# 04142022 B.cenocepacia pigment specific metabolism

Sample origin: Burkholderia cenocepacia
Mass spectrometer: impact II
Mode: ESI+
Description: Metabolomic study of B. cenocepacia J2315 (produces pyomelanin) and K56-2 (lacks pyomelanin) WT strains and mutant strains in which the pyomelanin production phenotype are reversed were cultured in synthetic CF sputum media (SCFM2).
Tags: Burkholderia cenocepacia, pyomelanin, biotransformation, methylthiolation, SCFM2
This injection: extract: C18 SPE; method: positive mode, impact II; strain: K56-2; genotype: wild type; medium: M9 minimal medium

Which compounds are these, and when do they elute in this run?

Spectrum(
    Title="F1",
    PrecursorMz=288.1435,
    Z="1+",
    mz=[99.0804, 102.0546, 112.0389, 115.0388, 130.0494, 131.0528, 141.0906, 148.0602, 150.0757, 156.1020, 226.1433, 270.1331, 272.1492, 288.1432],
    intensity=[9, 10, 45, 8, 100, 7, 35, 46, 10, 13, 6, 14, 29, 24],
    annotation=["C6H11O+", "C4H8NO2+", "C5H6NO2+", "C5H7O3+", "C5H8NO3+", "", "C8H13O2+", "C5H10NO4+", "C5H12NO4+", "C8H14NO2+", "C12H20NO3+", "C13H20NO5+", "", "C13H22NO6+ (precursor)"]
)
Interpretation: Ion C13H22NO6+, likely [M+H]+ of C13H21NO6; structure open. Class: Carboxylic acids and derivatives. Confidence 0.98. RT 5.4 min.
Chance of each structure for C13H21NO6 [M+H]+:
  CCCCCC(=O)CC(=O)NC(CCC(=O)O)C(=O)O (in silico): 0.17
  none of these: 0.83

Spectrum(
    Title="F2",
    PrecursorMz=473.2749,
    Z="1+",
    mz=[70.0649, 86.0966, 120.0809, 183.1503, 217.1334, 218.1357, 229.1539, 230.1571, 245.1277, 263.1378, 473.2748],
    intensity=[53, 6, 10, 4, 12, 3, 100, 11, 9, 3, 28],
    annotation=["C4H8N+", "C5H12N+", "C8H10N+", "", "C13H17N2O+", "", "C11H21N2O3+", "", "C14H17N2O2+", "", "C25H37N4O5+ (precursor)"]
)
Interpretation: Ion C25H37N4O5+, likely [M+H]+ of C25H36N4O5; structure open. Confidence 0.94. RT 5.5 min.
Chance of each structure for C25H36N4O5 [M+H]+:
  CCC(C)C(NC(=O)C1CCCN1C(=O)C(Cc1ccccc1)NC(=O)C1CCCN1)C(=O)O (in silico): 0.16
  CC(C)CC(NC(=O)C1CCCN1C(=O)C(Cc1ccccc1)NC(=O)C1CCCN1)C(=O)O (in silico): 0.05
  none of these: 0.79

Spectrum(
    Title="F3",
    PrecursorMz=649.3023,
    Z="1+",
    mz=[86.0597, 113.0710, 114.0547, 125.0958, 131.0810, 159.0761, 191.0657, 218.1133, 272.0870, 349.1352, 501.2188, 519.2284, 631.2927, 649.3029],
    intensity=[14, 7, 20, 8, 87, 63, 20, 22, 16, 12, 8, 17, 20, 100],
    annotation=["C4H8NO+", "C5H9N2O+", "C5H8NO2+", "C8H13O+", "C5H11N2O2+", "C6H11N2O3+", "C6H11N2O5+", "C8H16N3O4+", "C10H14N3O6+", "", "C21H33N4O10+", "C21H35N4O11+", "C26H43N6O12+", "C26H45N6O13+ (precursor)"]
)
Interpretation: Ion C26H45N6O13+, likely [M+H]+ of C26H44N6O13; structure open. Confidence 0.91. RT 5.3 min.

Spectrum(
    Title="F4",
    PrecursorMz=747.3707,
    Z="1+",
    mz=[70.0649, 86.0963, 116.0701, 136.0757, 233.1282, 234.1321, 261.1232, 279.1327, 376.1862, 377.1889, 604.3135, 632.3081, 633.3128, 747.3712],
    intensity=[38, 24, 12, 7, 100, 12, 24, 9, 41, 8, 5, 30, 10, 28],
    annotation=["C4H8N+", "C5H12N+", "C5H10NO2+", "C8H10NO+", "C13H17N2O2+", "", "C14H17N2O3+", "C14H19N2O4+", "C19H26N3O5+", "", "", "C34H42N5O7+", "", "C39H51N6O9+ (precursor)"]
)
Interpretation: Ion C39H51N6O9+, likely [M+H]+ of C39H50N6O9; structure open. Class: Polypeptides. Confidence 0.99. RT 7.0 min.
Chance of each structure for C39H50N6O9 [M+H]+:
  CC(C)CC(NC(=O)C(Cc1ccccc1)NC(=O)C1CCC(=O)N1)C(=O)N1CCCC1C(=O)NC(Cc1ccc(O)cc1)C(=O)N1CCCC1C(=O)O (in silico): 0.16
  none of these: 0.84

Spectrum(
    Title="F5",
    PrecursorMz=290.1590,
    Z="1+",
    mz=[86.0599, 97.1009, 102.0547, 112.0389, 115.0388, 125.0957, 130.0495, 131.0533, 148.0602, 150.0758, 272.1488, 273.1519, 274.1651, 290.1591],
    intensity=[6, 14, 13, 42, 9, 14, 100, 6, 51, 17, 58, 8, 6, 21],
    annotation=["C4H8NO+", "C7H13+", "C4H8NO2+", "C5H6NO2+", "C5H7O3+", "C8H13O+", "C5H8NO3+", "", "C5H10NO4+", "C5H12NO4+", "C13H22NO5+", "", "", "C13H24NO6+ (precursor)"]
)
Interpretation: Ion C13H24NO6+, likely [M+H]+ of C13H23NO6; structure open. Confidence 0.92. RT 5.3 min.
Chance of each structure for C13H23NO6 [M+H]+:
  2-(3-hydroxyoctanoylamino)pentanedioic acid, CCCCCC(O)CC(=O)NC(CCC(=O)O)C(=O)O (in silico): 0.15
  O=C(O)CCC(NC(=O)CCCCCCCO)C(=O)O (in silico): 0.03
  none of these: 0.82

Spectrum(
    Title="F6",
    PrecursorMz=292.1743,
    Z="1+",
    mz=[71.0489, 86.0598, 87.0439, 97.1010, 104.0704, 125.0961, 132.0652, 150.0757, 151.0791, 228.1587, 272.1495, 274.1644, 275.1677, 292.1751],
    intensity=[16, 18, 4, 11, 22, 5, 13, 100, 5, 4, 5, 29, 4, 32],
    annotation=["", "C4H8NO+", "", "C7H13+", "C4H10NO2+", "C8H13O+", "C5H10NO3+", "C5H12NO4+", "", "C12H22NO3+", "", "C13H24NO5+", "", "C13H26NO6+ (precursor)"]
)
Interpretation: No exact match. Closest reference: a known compound, CCCCCC(O)CC(=O)NC(CCO)C(=O)O ([M+H]+ 262.1649), shifted by +30.0106 (+CH2O). Ion C13H26NO6+, neutral C13H25NO6. The formula is firmer than the structure. RT 5.5 min.

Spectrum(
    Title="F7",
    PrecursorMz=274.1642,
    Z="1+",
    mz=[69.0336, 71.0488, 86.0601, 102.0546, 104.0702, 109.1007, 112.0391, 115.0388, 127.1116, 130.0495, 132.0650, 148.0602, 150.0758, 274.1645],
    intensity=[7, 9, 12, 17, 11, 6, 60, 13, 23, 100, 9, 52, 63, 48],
    annotation=["C4H5O+", "C4H7O+", "C4H8NO+", "C4H8NO2+", "C4H10NO2+", "C8H13+", "C5H6NO2+", "C5H7O3+", "C8H15O+", "C5H8NO3+", "C5H10NO3+", "C5H10NO4+", "C5H12NO4+", "C13H24NO5+ (precursor)"]
)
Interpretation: Ion C13H24NO5+, likely [M+H]+ of C13H23NO5; structure open. Confidence 0.98. RT 7.0 min.
Chance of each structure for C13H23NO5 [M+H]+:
  Glu-C8:0, CCCCCCCC(=O)NC(CCC(=O)O)C(=O)O: 0.34
  none of these: 0.66

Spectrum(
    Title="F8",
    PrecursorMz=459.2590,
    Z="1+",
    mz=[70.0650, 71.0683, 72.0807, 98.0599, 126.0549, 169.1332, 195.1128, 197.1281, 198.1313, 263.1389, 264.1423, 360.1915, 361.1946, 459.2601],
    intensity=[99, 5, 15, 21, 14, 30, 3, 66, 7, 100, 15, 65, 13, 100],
    annotation=["C4H8N+", "", "C4H10N+", "C5H8NO+", "C6H8NO2+", "C9H17N2O+", "", "C10H17N2O2+", "", "C14H19N2O3+", "", "C19H26N3O4+", "", "C24H35N4O5+ (precursor)"]
)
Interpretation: Ion C24H35N4O5+, likely [M+H]+ of C24H34N4O5; structure open. Confidence 1.00. RT 4.7 min.
Chance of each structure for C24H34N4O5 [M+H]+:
  CC(C)C(N)C(=O)N1CCCC1C(=O)N1CCCC1C(=O)NC(Cc1ccccc1)C(=O)O (in silico): 0.22
  none of these: 0.78

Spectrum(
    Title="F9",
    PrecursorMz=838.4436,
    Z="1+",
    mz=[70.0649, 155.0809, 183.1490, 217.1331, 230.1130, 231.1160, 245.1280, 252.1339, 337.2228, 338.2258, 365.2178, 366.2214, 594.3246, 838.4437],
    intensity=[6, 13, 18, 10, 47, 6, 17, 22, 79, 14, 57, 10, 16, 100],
    annotation=["C4H8N+", "C7H11N2O2+", "C10H19N2O+", "C13H17N2O+", "C9H16N3O4+", "", "C14H17N2O2+", "C12H18N3O3+", "", "", "", "", "", "C41H60N9O10+ (precursor)"]
)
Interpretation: Ion C41H60N9O10+, likely [M+H]+ of C41H59N9O10; structure open. Class: Peptidomimetics. Confidence 0.90. RT 5.4 min.
Chance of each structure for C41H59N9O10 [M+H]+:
  CCC(C)C(NC(=O)C1CCCN1C(=O)CNC(=O)C1CCCN1C(=O)C(Cc1ccccc1)NC(=O)C1CCCN1)C(=O)N1CCCC1C(=O)NC(CC(N)=O)C(=O)O: 0.43
  CC(C)CC(NC(=O)C1CCCN1C(=O)CNC(=O)C1CCCN1C(=O)C(Cc1ccccc1)NC(=O)C1CCCN1)C(=O)N1CCCC1C(=O)NC(CC(N)=O)C(=O)O (in silico): 0.03
  none of these: 0.54

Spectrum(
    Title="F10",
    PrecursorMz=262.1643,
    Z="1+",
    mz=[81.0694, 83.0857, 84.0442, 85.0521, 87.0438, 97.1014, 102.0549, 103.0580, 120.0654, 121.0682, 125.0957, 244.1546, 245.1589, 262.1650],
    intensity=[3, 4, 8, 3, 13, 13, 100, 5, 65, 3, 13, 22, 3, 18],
    annotation=["", "C6H11+", "C4H6NO+", "", "C4H7O2+", "C7H13+", "C4H8NO2+", "", "C4H10NO3+", "", "C8H13O+", "C12H22NO4+", "", "C12H24NO5+ (precursor)"]
)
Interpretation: Ion C12H24NO5+, likely [M+H]+ of C12H23NO5; structure open. Confidence 0.99. RT 5.9 min.

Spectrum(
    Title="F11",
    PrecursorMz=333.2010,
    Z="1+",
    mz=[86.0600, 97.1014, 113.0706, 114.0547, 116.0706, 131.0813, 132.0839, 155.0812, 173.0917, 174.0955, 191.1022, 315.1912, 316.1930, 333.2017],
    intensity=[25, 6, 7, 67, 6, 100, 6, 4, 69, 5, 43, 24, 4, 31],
    annotation=["C4H8NO+", "C7H13+", "C5H9N2O+", "C5H8NO2+", "C5H10NO2+", "C5H11N2O2+", "", "C7H11N2O2+", "C7H13N2O3+", "", "C7H15N2O4+", "C15H27N2O5+", "", "C15H29N2O6+ (precursor)"]
)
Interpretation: Ion C15H29N2O6+, likely [M+H]+ of C15H28N2O6; structure open. Class: Carboxylic acids and derivatives. Confidence 0.99. RT 5.6 min.

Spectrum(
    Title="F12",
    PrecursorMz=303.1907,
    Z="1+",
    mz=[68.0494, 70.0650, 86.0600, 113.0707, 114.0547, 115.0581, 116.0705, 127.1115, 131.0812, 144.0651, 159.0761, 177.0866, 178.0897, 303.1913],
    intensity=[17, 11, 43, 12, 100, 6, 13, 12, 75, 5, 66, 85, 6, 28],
    annotation=["C4H6N+", "C4H8N+", "C4H8NO+", "C5H9N2O+", "C5H8NO2+", "", "C5H10NO2+", "C8H15O+", "C5H11N2O2+", "C6H10NO3+", "C6H11N2O3+", "C6H13N2O4+", "", "C14H27N2O5+ (precursor)"]
)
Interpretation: The ion is C14H27N2O5+. Class: Carboxylic acids and derivatives. Confidence 0.95. RT 6.9 min.

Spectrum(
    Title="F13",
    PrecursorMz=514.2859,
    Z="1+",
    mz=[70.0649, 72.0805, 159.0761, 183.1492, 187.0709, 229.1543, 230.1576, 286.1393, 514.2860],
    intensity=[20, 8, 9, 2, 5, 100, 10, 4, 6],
    annotation=["C4H8N+", "C4H10N+", "C6H11N2O3+", "", "C7H11N2O4+", "C11H21N2O3+", "", "C12H20N3O5+", "C23H40N5O8+ (precursor)"]
)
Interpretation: Ion C23H40N5O8+, likely [M+H]+ of C23H39N5O8; structure open. Confidence 0.97. RT 4.5 min.

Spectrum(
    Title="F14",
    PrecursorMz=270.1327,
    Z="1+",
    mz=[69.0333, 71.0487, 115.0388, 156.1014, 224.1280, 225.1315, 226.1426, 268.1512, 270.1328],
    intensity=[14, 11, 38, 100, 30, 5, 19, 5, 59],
    annotation=["C4H5O+", "C4H7O+", "C5H7O3+", "C8H14NO2+", "C12H18NO3+", "", "C12H20NO3+", "", "C13H20NO5+ (precursor)"]
)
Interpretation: Tentative composition C13H20NO5+. Confidence 0.71. RT 5.4 min.

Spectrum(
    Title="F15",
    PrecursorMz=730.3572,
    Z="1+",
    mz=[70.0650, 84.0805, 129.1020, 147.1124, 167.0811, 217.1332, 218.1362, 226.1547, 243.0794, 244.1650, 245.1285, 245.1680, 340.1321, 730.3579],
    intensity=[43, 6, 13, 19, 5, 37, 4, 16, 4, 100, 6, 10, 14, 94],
    annotation=["C4H8N+", "C5H10N+", "C6H13N2O+", "C6H15N2O2+", "C8H11N2O2+", "C13H17N2O+", "", "C11H20N3O2+", "", "C11H22N3O3+", "C14H17N2O2+", "", "", "C35H52N7O8S+ (precursor)"]
)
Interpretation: Ion C35H52N7O8S+, likely [M+H]+ of C35H51N7O8S; structure open. Confidence 0.99. RT 5.3 min.

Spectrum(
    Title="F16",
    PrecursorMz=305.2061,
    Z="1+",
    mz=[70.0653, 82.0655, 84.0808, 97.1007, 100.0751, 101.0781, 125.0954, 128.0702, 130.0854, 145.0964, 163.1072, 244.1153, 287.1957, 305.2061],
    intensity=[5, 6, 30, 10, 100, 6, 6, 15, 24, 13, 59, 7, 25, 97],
    annotation=["C4H8N+", "C5H8N+", "C5H10N+", "C7H13+", "C5H10NO+", "", "C8H13O+", "C6H10NO2+", "C6H12NO2+", "C6H13N2O2+", "C6H15N2O3+", "", "C14H27N2O4+", "C14H29N2O5+ (precursor)"]
)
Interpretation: Ion C14H29N2O5+, likely [M+H]+ of C14H28N2O5; structure open. Confidence 0.99. RT 4.6 min.

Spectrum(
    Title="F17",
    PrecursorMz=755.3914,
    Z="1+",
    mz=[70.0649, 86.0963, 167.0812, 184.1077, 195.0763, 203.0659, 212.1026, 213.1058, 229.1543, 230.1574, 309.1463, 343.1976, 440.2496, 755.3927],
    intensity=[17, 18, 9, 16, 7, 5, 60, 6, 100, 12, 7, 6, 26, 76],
    annotation=["C4H8N+", "C5H12N+", "C8H11N2O2+", "C8H14N3O2+", "C9H11N2O3+", "C7H11N2O5+", "C9H14N3O3+", "", "C11H21N2O3+", "", "C16H17N6O+", "", "", "C33H55N8O12+ (precursor)"]
)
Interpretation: Ion C33H55N8O12+, likely [M+H]+ of C33H54N8O12; structure open. Confidence 0.96. RT 5.1 min.

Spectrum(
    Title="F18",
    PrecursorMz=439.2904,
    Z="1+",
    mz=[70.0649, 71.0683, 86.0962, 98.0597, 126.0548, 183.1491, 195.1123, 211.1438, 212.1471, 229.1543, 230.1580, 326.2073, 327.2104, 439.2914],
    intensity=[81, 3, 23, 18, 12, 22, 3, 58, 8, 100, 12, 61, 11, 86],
    annotation=["C4H8N+", "", "C5H12N+", "C5H8NO+", "C6H8NO2+", "C10H19N2O+", "", "C11H19N2O2+", "", "C11H21N2O3+", "", "C16H28N3O4+", "", "C22H39N4O5+ (precursor)"]
)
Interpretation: Ion C22H39N4O5+, likely [M+H]+ of C22H38N4O5; structure open. Class: Polypeptides. Confidence 0.99. RT 4.8 min.
Chance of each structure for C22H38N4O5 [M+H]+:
  CC(C)CC(N)C(=O)N1CCCC1C(=O)N1CCCC1C(=O)NC(CC(C)C)C(=O)O: 0.04
  CCC(C)C(NC(=O)C1CCCN1C(=O)C1CCCN1C(=O)C(N)CC(C)C)C(=O)O (in silico): 0.04
  CCC(C)C(N)C(=O)N1CCCC1C(=O)N1CCCC1C(=O)NC(C(=O)O)C(C)CC (in silico): 0.03
  CCC(C)C(N)C(=O)N1CCCC1C(=O)N1CCCC1C(=O)NC(CC(C)C)C(=O)O (in silico): 0.03
  none of these: 0.86

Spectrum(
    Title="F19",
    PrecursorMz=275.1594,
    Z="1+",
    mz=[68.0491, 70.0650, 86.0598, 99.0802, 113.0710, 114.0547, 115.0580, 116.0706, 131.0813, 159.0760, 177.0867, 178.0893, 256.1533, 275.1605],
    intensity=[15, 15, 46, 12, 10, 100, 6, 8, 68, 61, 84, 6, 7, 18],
    annotation=["C4H6N+", "C4H8N+", "C4H8NO+", "C6H11O+", "C5H9N2O+", "C5H8NO2+", "", "C5H10NO2+", "C5H11N2O2+", "C6H11N2O3+", "C6H13N2O4+", "", "", "C12H23N2O5+ (precursor)"]
)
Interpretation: Ion C12H23N2O5+, likely [M+H]+ of C12H22N2O5; structure open. Confidence 0.97. RT 4.5 min.

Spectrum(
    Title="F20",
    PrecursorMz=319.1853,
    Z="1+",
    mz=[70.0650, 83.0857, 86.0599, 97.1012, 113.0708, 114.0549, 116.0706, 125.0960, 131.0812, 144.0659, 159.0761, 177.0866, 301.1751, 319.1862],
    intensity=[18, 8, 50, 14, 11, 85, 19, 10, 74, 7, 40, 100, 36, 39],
    annotation=["C4H8N+", "C6H11+", "C4H8NO+", "C7H13+", "C5H9N2O+", "C5H8NO2+", "C5H10NO2+", "C8H13O+", "C5H11N2O2+", "C6H10NO3+", "C6H11N2O3+", "C6H13N2O4+", "C14H25N2O5+", "C14H27N2O6+ (precursor)"]
)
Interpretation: Ion C14H27N2O6+, likely [M+H]+ of C14H26N2O6; structure open. Confidence 0.94. RT 5.3 min.

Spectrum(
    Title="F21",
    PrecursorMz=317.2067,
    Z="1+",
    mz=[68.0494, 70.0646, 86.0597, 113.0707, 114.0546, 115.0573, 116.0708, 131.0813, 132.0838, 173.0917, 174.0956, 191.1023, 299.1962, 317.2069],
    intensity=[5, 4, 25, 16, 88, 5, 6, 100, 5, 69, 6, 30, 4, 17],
    annotation=["C4H6N+", "", "C4H8NO+", "C5H9N2O+", "C5H8NO2+", "", "C5H10NO2+", "C5H11N2O2+", "", "C7H13N2O3+", "", "C7H15N2O4+", "", "C15H29N2O5+ (precursor)"]
)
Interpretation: Ion C15H29N2O5+, likely [M+H]+ of C15H28N2O5; structure open. Confidence 0.86. RT 7.1 min.
Chance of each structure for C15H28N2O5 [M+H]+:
  CCCCCCCC(=O)N(O)CCCC(NC(C)=O)C(=O)O (in silico): 0.12
  none of these: 0.88

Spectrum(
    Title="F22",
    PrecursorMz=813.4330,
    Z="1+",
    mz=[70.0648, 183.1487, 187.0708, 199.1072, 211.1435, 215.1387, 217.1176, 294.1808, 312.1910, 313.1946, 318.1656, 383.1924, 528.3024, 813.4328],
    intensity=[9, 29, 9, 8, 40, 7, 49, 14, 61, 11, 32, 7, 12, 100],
    annotation=["C4H8N+", "C10H19N2O+", "C7H11N2O4+", "C9H15N2O3+", "C11H19N2O2+", "C10H19N2O3+", "C9H17N2O4+", "C15H24N3O3+", "", "", "", "", "", "C36H61N8O13+ (precursor)"]
)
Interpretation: Ion C36H61N8O13+, likely [M+H]+ of C36H60N8O13; structure open. Confidence 0.93. RT 4.5 min.

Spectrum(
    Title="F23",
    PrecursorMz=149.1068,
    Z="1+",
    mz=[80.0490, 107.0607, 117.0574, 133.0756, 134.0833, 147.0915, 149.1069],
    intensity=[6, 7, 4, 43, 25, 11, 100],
    annotation=["C5H6N+", "C6H7N2+", "C8H7N+•", "C8H9N2+", "C8H10N2+•", "", "C9H13N2+ (precursor)"]
)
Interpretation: The ion is C9H13N2+. Class: Diazines. Confidence 0.99. RT 5.6 min.

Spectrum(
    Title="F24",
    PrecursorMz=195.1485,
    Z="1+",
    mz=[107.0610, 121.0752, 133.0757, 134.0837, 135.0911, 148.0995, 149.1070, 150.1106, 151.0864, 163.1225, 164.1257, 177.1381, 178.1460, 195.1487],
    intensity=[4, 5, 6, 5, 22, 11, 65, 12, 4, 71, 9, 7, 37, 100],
    annotation=["C6H7N2+", "C7H9N2+", "C8H9N2+", "", "C8H11N2+", "C9H12N2+•", "C9H13N2+", "", "C8H11N2O+", "C10H15N2+", "", "C11H17N2+", "C11H18N2+•", "C11H19N2O+ (precursor)"]
)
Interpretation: The ion is C11H19N2O+. Class: Diazines. Confidence 1.00. RT 6.7 min.

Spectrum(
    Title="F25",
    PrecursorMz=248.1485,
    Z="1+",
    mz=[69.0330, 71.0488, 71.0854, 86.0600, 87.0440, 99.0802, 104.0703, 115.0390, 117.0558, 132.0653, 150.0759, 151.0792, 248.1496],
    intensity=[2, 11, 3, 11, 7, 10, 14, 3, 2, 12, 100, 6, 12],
    annotation=["", "C4H7O+", "", "C4H8NO+", "C4H7O2+", "C6H11O+", "C4H10NO2+", "", "", "C5H10NO3+", "C5H12NO4+", "", "C11H22NO5+ (precursor)"]
)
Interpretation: Ion C11H22NO5+, likely [M+H]+ of C11H21NO5; structure open. Confidence 0.96. RT 5.0 min.

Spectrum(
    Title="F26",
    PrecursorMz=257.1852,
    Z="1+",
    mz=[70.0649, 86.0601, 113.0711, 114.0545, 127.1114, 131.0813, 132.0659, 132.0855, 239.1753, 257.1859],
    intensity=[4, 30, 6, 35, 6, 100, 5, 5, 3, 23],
    annotation=["", "C4H8NO+", "C5H9N2O+", "C5H8NO2+", "C8H15O+", "C5H11N2O2+", "C5H10NO3+", "", "", "C13H25N2O3+ (precursor)"]
)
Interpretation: Ion C13H25N2O3+, likely [M+H]+ of C13H24N2O3; structure open. Confidence 0.80. RT 5.8 min.

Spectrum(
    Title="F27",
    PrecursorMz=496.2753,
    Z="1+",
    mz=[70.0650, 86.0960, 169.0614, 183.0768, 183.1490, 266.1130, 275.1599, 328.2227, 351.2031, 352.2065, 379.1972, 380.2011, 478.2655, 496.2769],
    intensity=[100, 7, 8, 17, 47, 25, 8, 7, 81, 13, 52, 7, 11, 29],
    annotation=["C4H8N+", "C5H12N+", "C7H9N2O3+", "C8H11N2O3+", "C10H19N2O+", "C12H16N3O4+", "C12H23N2O5+", "C16H30N3O4+", "C17H27N4O4+", "", "C18H27N4O5+", "", "C23H36N5O6+", "C23H38N5O7+ (precursor)"]
)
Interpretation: Ion C23H38N5O7+, likely [M+H]+ of C23H37N5O7; structure open. Confidence 0.91. RT 4.8 min.
Chance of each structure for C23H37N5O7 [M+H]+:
  CCC(C)C(NC(=O)C1CCCN1C(=O)CNC(=O)C1CCC(=O)N1)C(=O)NC(C(=O)O)C(C)C (in silico): 0.08
  CC(C)CC(NC(=O)C1CCCN1C(=O)CNC(=O)C1CCC(=O)N1)C(=O)NC(C(=O)O)C(C)C (in silico): 0.06
  none of these: 0.86

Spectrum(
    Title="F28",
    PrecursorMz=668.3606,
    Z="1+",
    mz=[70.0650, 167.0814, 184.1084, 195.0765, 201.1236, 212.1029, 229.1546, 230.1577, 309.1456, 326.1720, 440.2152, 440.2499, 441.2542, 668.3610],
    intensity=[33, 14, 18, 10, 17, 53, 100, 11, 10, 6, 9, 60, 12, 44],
    annotation=["C4H8N+", "C8H11N2O2+", "C8H14N3O2+", "C9H11N2O3+", "C9H17N2O3+", "C9H14N3O3+", "C11H21N2O3+", "", "", "", "", "", "", "C30H50N7O10+ (precursor)"]
)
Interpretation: Ion C30H50N7O10+, likely [M+H]+ of C30H49N7O10; structure open. Confidence 0.98. RT 5.1 min.

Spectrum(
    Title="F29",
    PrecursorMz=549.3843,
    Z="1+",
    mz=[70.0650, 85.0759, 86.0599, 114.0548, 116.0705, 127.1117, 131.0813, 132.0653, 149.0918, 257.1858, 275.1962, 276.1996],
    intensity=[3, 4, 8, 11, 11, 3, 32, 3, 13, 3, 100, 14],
    annotation=["", "", "C4H8NO+", "C5H8NO2+", "C5H10NO2+", "", "C5H11N2O2+", "", "C5H13N2O3+", "", "C13H27N2O4+", ""]
)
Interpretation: The ion is C26H53N4O8+. Confidence 0.98. RT 5.8 min.
